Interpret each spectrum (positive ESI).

{"Id": "S1", "PrecursorMz": 514.3599, "Charge": "1+", "mass_to_charge": [72.0803,86.0963,87.1001,120.0807,143.1181,171.1497,185.1650,199.1439,213.1602,227.1747,312.2273,514.3604], "i": [48,100,6,20,11,19,58,11,40,5,14,9], "ion": ["C4H10N+","C5H12N+","","C8H10N+","C7H15N2O+","C9H19N2O+","C10H21N2O+","C10H19N2O2+","C11H21N2O2+","C12H23N2O2+","C16H30N3O3+","precursor"]}
Annotation: Likely formula C25H47N5O6 ([M+H]+, ion C25H48N5O6+). tR 6.4 min.

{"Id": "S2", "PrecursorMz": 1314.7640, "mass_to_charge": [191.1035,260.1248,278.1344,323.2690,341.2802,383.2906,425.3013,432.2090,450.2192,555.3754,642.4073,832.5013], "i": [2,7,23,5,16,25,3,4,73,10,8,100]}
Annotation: Unassigned. tR 11.2 min.

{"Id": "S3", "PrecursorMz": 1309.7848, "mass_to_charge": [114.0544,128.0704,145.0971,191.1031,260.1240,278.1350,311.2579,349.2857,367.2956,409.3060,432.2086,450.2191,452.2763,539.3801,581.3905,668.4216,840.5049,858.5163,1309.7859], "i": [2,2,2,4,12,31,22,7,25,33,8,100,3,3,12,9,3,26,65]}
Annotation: Unknown. tR 11.6 min.

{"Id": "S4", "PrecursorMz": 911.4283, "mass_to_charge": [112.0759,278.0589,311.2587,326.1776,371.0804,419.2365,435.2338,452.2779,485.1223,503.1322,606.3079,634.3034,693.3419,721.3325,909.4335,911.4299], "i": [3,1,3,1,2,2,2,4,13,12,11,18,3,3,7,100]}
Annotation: Unknown. tR 11.9 min.

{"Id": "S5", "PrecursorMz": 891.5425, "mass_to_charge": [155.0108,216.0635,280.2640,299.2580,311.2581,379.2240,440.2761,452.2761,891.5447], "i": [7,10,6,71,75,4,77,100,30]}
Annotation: No confident match or formula. tR 12.0 min.

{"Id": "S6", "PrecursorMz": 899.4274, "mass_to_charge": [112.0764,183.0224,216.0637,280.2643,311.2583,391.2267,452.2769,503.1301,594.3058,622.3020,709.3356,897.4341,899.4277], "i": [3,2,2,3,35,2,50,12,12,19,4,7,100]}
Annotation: No annotation. tR 12.0 min.

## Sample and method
Organism: Vibrio
Mass spectrometer: impact II
This injection: medium: agar; extract: Lyophilized; strain: MCA25
Study: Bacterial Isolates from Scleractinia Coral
